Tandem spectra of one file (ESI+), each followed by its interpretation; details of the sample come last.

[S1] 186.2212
{"ions": {"41.039": [17, "C3H5+"], "57.070": [57, "C4H9+"], "74.097": [22, "C4H12N+"], "128.141": 6, "130.159": [68, "C8H20N+ (loss of C4H8)"], "186.221": [100, "precursor"]}}
Result: Composition C12H28N+; not identified further. Class: Organonitrogen compounds.

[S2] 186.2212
{"ions": {"41.038": 13, "57.070": [32, "C4H9+ (*CCCC)"], "72.081": [9, "C4H10N+"], "74.097": [29, "C4H12N+"], "86.094": 3, "128.143": [5, "C8H18N+ (*N(CCCC)CCCC)"], "130.158": [69, "C8H20N+ (*N(CCCC)CCCC)"], "159.061": 3, "186.221": [100, "precursor"]}}
Result: Neutral formula C12H27N ([M+H]+); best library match Tributylamine, SMILES CCCCN(CCCC)CCCC.

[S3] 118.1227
{"ions": {"42.033": 4, "44.050": [100, "C2H6N+ (loss of C4H10O)"], "45.033": [30, "C2H5O+ (loss of C4H11N)"], "46.065": [11, "C2H8N+ (loss of C4H8O)"], "58.065": [15, "C3H8N+ (loss of C3H8O)"], "59.073": 8, "70.064": [4, "C4H8N+ (loss of C2H8O)"], "72.081": [58, "C4H10N+ (loss of C2H6O)"], "74.096": [25, "C4H12N+ (loss of C2H4O)"], "100.112": [32, "C6H14N+ (loss of H2O)"], "118.122": [33, "precursor"]}}
Result: C6H15NO, seen as [M+H]+. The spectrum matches N,N-Diethylethanolamine, CCN(CC)CCO (MSI level 2). A positional isomer or stereoisomer could give the same spectrum. Class: Organonitrogen compounds.

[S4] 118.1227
{"ions": {"42.034": 4, "44.050": [86, "C2H6N+ (loss of C4H10O)"], "45.034": [53, "C2H5O+ (loss of C4H11N)"], "46.065": [11, "C2H8N+ (loss of C4H8O)"], "58.065": [20, "C3H8N+ (loss of C3H8O)"], "59.073": 17, "72.081": [100, "C4H10N+ (loss of C2H6O)"], "74.096": [31, "C4H12N+ (loss of C2H4O)"], "100.112": [45, "C6H14N+ (loss of H2O)"], "118.122": [27, "precursor"]}}
Result: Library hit: N,N-Diethylethanolamine; C6H15NO; [M+H]+; CCN(CC)CCO.

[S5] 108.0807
{"ions": {"41.039": [13, "C3H5+ (loss of C4H5N)"], "42.034": [3, "C2H4N+ (loss of C5H6)"], "53.039": 5, "63.000": 4, "65.039": [18, "C5H5+ (loss of C2H5N)"], "67.055": 30, "79.054": [3, "C6H7+ (loss of CH3N)"], "80.048": 6, "81.057": 2, "91.052": 4, "92.049": [10, "C6H6N+ (loss of CH4)"], "93.055": 10, "106.061": 1, "108.080": [100, "precursor"]}}
Result: Putatively 2,6-Dimethylpyridine (C7H9N, [M+H]+): Cc1cccc(C)n1.

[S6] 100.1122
{"ions": {"41.038": [15, "C3H5+ (loss of C3H9N)"], "43.055": [6, "C3H7+ (loss of C3H7N)"], "44.050": [100, "C2H6N+ (loss of C4H8)"], "55.054": [74, "C4H7+ (loss of C2H7N)"], "55.076": 13, "58.029": 93, "69.033": 6, "70.066": [20, "C4H8N+ (loss of C2H6)"], "71.929": 19, "71.951": 4, "72.081": [82, "C4H10N+ (loss of C2H4)"], "72.937": 27, "83.086": [20, "C6H11+ (loss of NH3)"], "100.111": [8, "precursor"]}}
Result: Likely formula C6H13N ([M+H]+, ion C6H14N+).
Possible structures for C6H13N [M+H]+ (probability): CC1CCCCN1: 13% | Cyclohexylamine, NC1CCCCC1: 6% | 2,5-dimethylpyrrolidine, CC1CCC(C)N1: 3% | something else: 78%

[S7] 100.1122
{"ions": {"41.039": [18, "C3H5+ (loss of C3H9N)"], "44.050": [100, "C2H6N+ (loss of C4H8)"], "55.055": [85, "C4H7+ (loss of C2H7N)"], "55.935": 10, "56.051": 17, "58.029": 77, "69.032": 30, "70.066": 12, "71.929": 44, "72.081": [81, "C4H10N+ (loss of C2H4)"], "72.936": 20, "83.087": 10, "85.052": 10, "100.111": [58, "precursor"]}}
Result: Likely formula C6H13N ([M+H]+, ion C6H14N+).
Possible structures for C6H13N [M+H]+ (probability): CC1CCCCN1: 13% | Cyclohexylamine, NC1CCCCC1: 6% | 2,5-dimethylpyrrolidine, CC1CCC(C)N1: 3% | something else: 78%

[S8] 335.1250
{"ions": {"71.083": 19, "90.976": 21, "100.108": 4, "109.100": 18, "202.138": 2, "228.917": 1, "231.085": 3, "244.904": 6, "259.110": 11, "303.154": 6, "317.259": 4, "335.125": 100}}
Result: Not annotated.

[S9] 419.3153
{"ions": {"43.055": [36, "C3H7+"], "57.070": [53, "C4H9+"], "64.976": 15, "71.086": [100, "C5H11+"], "72.090": 9, "85.101": [61, "C6H13+"], "90.974": 5, "100.109": 7, "127.147": 14, "149.023": [95, "C8H5O3+"], "280.806": 4, "283.022": 6, "355.060": 5, "368.805": 7}}
Result: Putatively Bis(3,5,5-trimethylhexyl) phthalate (C26H42O4, [M+H]+): CC(CCOC(=O)c1ccccc1C(=O)OCCC(C)CC(C)(C)C)CC(C)(C)C Could also be Maxacalcitol (C=C1C(=CC=C2CCCC3(C)C2CCC3C(C)OCCC(C)(C)O)CC(O)CC1O).

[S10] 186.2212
{"ions": {"41.039": [16, "C3H5+"], "57.070": [29, "C4H9+"], "74.096": [18, "C4H12N+"], "86.097": [3, "C5H12N+"], "128.145": 6, "130.159": [53, "C8H20N+ (loss of C4H8)"], "186.221": [100, "precursor"]}}
Result: Composition C12H28N+; not identified further. Class: Organonitrogen compounds.

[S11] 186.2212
{"ions": {"41.039": [12, "C3H5+"], "57.070": [39, "C4H9+"], "74.097": [23, "C4H12N+"], "97.931": 3, "128.141": 4, "130.159": [53, "C8H20N+ (loss of C4H8)"], "186.221": [100, "precursor"]}}
Result: Composition C12H28N+; not identified further. Class: Organonitrogen compounds.

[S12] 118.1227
{"ions": {"44.050": [100, "C2H6N+ (loss of C4H10O)"], "45.034": [40, "C2H5O+ (loss of C4H11N)"], "46.065": [6, "C2H8N+ (loss of C4H8O)"], "58.065": [27, "C3H8N+ (loss of C3H8O)"], "59.073": 22, "72.081": [61, "C4H10N+ (loss of C2H6O)"], "72.937": 6, "74.096": [16, "C4H12N+ (loss of C2H4O)"], "100.112": [40, "C6H14N+ (loss of H2O)"], "118.123": [34, "precursor"]}}
Result: C6H15NO, seen as [M+H]+. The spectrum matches N,N-Diethylethanolamine, CCN(CC)CCO (MSI level 2). Isomers are not excluded.

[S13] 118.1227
{"ions": {"44.050": [91, "C2H6N+ (loss of C4H10O)"], "45.034": [42, "C2H5O+ (loss of C4H11N)"], "46.065": [18, "C2H8N+ (loss of C4H8O)"], "58.065": [22, "C3H8N+ (loss of C3H8O)"], "59.074": 17, "72.081": [100, "C4H10N+ (loss of C2H6O)"], "74.096": [26, "C4H12N+ (loss of C2H4O)"], "76.932": 6, "100.112": [64, "C6H14N+ (loss of H2O)"], "118.122": [31, "precursor"]}}
Result: [M+H]+, C6H15NO, C(O)CN(CC)CC, N,N-Diethylethanolamine [level 2] Regioisomers cannot be ruled out by MS2.

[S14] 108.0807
{"ions": {"41.038": 3, "42.033": 2, "65.039": [13, "C5H5+ (loss of C2H5N)"], "66.033": 2, "67.054": [21, "C5H7+ (loss of C2H3N)"], "79.052": 1, "80.050": [6, "C5H6N+ (loss of C2H4)"], "81.057": 4, "92.049": [9, "C6H6N+ (loss of CH4)"], "93.057": [8, "C6H7N+•"], "108.080": [100, "precursor"]}}
Result: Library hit: 2,6-Dimethylpyridine; C7H9N; [M+H]+; Cc1cccc(C)n1. Alternative with the same formula: 3,5-Dimethylpyridine (Cc1cncc(C)c1).

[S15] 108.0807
{"ions": {"41.039": [12, "C3H5+ (loss of C4H5N)"], "53.025": 2, "65.038": [14, "C5H5+ (loss of C2H5N)"], "66.047": 6, "67.055": [10, "C5H7+ (loss of C2H3N)"], "67.081": 1, "80.050": [4, "C5H6N+ (loss of C2H4)"], "81.056": 2, "92.049": [10, "C6H6N+ (loss of CH4)"], "93.057": [4, "C6H7N+•"], "108.081": [100, "precursor"]}}
Result: [M+H]+ of 2,6-Dimethylpyridine (C7H9N); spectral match. Cc1cccc(C)n1. (Organoheterocyclic compounds > Pyridines and derivatives).

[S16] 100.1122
{"ions": {"41.038": [9, "C3H5+ (loss of C3H9N)"], "44.050": [100, "C2H6N+ (loss of C4H8)"], "55.054": [57, "C4H7+ (loss of C2H7N)"], "58.029": 76, "58.066": [13, "C3H8N+ (loss of C3H6)"], "69.033": 16, "70.065": [10, "C4H8N+ (loss of C2H6)"], "71.929": 47, "72.081": [16, "C4H10N+ (loss of C2H4)"], "72.937": 21, "82.065": 16, "83.086": [26, "C6H11+ (loss of NH3)"], "98.059": 10, "100.111": [31, "precursor"]}}
Result: Likely formula C6H13N ([M+H]+, ion C6H14N+).
Possible structures for C6H13N [M+H]+ (probability): CC1CCCCN1: 13% | Cyclohexylamine, NC1CCCCC1: 6% | 2,5-dimethylpyrrolidine, CC1CCC(C)N1: 3% | something else: 78%

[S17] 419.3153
{"ions": {"43.054": [31, "C3H7+"], "57.070": [100, "C4H9+"], "71.085": [89, "C5H11+"], "72.089": 13, "85.100": [65, "C6H13+"], "149.022": [86, "C8H5O3+"], "155.962": 10, "242.999": 7, "283.012": 7, "368.793": 13, "387.170": 5}}
Result: Level 2: Bis(3,5,5-trimethylhexyl) phthalate | C26H42O4 | [M+H]+ | CC(CCOC(=O)c1ccccc1C(=O)OCCC(C)CC(C)(C)C)CC(C)(C)C Ambiguous: Diisononyl phthalate (CC(C)CCCCCCOC(=O)c1ccccc1C(=O)OCCCCCCC(C)C) fits too.

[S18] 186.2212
{"ions": {"41.038": [15, "C3H5+"], "57.070": [22, "C4H9+"], "69.991": 3, "74.097": [13, "C4H12N+"], "81.950": 2, "86.094": 3, "128.143": [5, "C8H18N+ (loss of C4H10)"], "130.159": [40, "C8H20N+ (loss of C4H8)"], "186.220": [100, "precursor"]}}
Result: Composition C12H28N+; not identified further.

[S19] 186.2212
{"ions": {"41.039": [23, "C3H5+"], "57.070": [31, "C4H9+"], "74.096": [18, "C4H12N+"], "86.097": [3, "C5H12N+"], "130.158": [52, "C8H20N+ (loss of C4H8)"], "186.221": [100, "precursor"]}}
Result: Composition C12H28N+; not identified further. Class: Organonitrogen compounds.

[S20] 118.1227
{"ions": {"42.034": 7, "44.050": [100, "C2H6N+ (loss of C4H10O)"], "45.034": [33, "C2H5O+ (loss of C4H11N)"], "46.065": [8, "C2H8N+ (loss of C4H8O)"], "58.066": [20, "C3H8N+ (loss of C3H8O)"], "59.074": 19, "72.081": [64, "C4H10N+ (loss of C2H6O)"], "74.097": [18, "C4H12N+ (loss of C2H4O)"], "100.112": [36, "C6H14N+ (loss of H2O)"], "118.122": [23, "precursor"]}}
Result: [M+H]+ of N,N-Diethylethanolamine (C6H15NO); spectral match. CCN(CC)CCO.

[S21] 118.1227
{"ions": {"44.050": [100, "C2H6N+ (loss of C4H10O)"], "45.034": [37, "C2H5O+ (loss of C4H11N)"], "46.065": [11, "C2H8N+ (loss of C4H8O)"], "58.065": [23, "C3H8N+ (loss of C3H8O)"], "59.073": 22, "72.081": [69, "C4H10N+ (loss of C2H6O)"], "74.097": [29, "C4H12N+ (loss of C2H4O)"], "85.938": 6, "100.112": [59, "C6H14N+ (loss of H2O)"], "118.122": [36, "precursor"]}}
Result: Putatively N,N-Diethylethanolamine (C6H15NO, [M+H]+): C(CO)N(CC)CC Regioisomers cannot be ruled out by MS2.

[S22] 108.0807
{"ions": {"41.039": [21, "C3H5+ (loss of C4H5N)"], "42.033": [2, "C2H4N+ (loss of C5H6)"], "65.039": [10, "C5H5+ (loss of C2H5N)"], "66.042": 1, "67.055": [16, "C5H7+ (loss of C2H3N)"], "78.034": 3, "80.050": [1, "C5H6N+ (loss of C2H4)"], "81.057": 4, "92.050": [7, "C6H6N+ (loss of CH4)"], "93.057": [7, "C6H7N+•"], "106.065": 3, "108.081": [100, "precursor"]}}
Result: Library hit: 2,6-Dimethylpyridine; C7H9N; [M+H]+; Cc1cccc(C)n1. Compound class: Organoheterocyclic compounds > Pyridines and derivatives.

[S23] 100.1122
{"ions": {"43.054": [10, "C3H7+ (loss of C3H7N)"], "44.050": [100, "C2H6N+ (loss of C4H8)"], "55.054": [69, "C4H7+ (loss of C2H7N)"], "55.934": 8, "56.049": [6, "C3H6N+ (loss of C3H8)"], "58.029": 42, "69.034": 8, "71.930": 20, "71.951": 7, "72.080": [18, "C4H10N+ (loss of C2H4)"], "72.937": 8, "83.085": [8, "C6H11+ (loss of NH3)"], "98.059": 4, "100.111": [13, "precursor"]}}
Result: Likely formula C6H13N ([M+H]+, ion C6H14N+).
Possible structures for C6H13N [M+H]+ (probability): CC1CCCCN1: 13% | Cyclohexylamine, NC1CCCCC1: 6% | 2,5-dimethylpyrrolidine, CC1CCC(C)N1: 3% | something else: 78%

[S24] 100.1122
{"ions": {"41.039": [9, "C3H5+ (loss of C3H9N)"], "43.055": 11, "44.050": [67, "C2H6N+ (loss of C4H8)"], "53.916": 7, "55.054": [100, "C4H7+ (loss of C2H7N)"], "55.934": 18, "58.029": 69, "69.033": 18, "71.929": 39, "71.949": 8, "72.080": [41, "C4H10N+ (loss of C2H4)"], "72.937": 29, "83.085": [16, "C6H11+ (loss of NH3)"], "100.111": [25, "precursor"]}}
Result: Likely formula C6H13N ([M+H]+, ion C6H14N+).
Possible structures for C6H13N [M+H]+ (probability): CC1CCCCN1: 23% | 4-Methylpiperidine, CC1CCNCC1: 6% | Hexamethyleneimine, C1CCCNCC1: 5% | Cyclohexylamine, NC1CCCCC1: 5% | something else: 61%

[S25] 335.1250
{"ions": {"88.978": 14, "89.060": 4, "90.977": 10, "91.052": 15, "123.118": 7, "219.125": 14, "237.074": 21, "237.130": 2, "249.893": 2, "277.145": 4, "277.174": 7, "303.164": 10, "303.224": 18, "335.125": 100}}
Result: No confident match or formula.

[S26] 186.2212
{"ions": {"41.039": [20, "C3H5+"], "44.051": 4, "57.070": [37, "C4H9+"], "70.065": 3, "74.096": [16, "C4H12N+"], "128.142": [4, "C8H18N+ (loss of C4H10)"], "130.159": [40, "C8H20N+ (loss of C4H8)"], "186.221": [100, "precursor"]}}
Result: Composition C12H28N+; not identified further. Class: Organonitrogen compounds.

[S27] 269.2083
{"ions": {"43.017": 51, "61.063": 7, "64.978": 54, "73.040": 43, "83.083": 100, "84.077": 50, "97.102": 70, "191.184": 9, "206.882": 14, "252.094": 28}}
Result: Unknown.

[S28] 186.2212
{"ions": {"41.039": [13, "C3H5+"], "57.070": [33, "C4H9+"], "71.069": 1, "72.081": [2, "C4H10N+"], "74.096": [12, "C4H12N+"], "128.144": 4, "130.158": [34, "C8H20N+ (loss of C4H8)"], "171.071": 3, "186.220": [100, "precursor"]}}
Result: Composition C12H28N+; not identified further.

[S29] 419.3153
{"ions": {"43.054": [6, "C3H7+"], "57.070": [51, "C4H9+"], "64.978": 4, "71.086": [100, "C5H11+"], "85.101": [33, "C6H13+"], "149.023": [66, "C8H5O3+"], "242.891": 4}}
Result: Neutral formula C26H42O4 ([M+H]+); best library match Bis(3,5,5-trimethylhexyl) phthalate, SMILES C(=O)(OCCC(C)CC(C)(C)C)c1ccccc1C(=O)OCCC(C)CC(C)(C)C. Regioisomers cannot be ruled out by MS2.

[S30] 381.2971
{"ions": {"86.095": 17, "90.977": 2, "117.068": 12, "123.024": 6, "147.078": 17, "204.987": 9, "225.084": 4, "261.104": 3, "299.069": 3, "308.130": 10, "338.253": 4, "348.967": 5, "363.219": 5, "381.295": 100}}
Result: Not annotated.

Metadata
Source: Homo sapiens
MS platform: 6545 Q-TOF LC/MS
Study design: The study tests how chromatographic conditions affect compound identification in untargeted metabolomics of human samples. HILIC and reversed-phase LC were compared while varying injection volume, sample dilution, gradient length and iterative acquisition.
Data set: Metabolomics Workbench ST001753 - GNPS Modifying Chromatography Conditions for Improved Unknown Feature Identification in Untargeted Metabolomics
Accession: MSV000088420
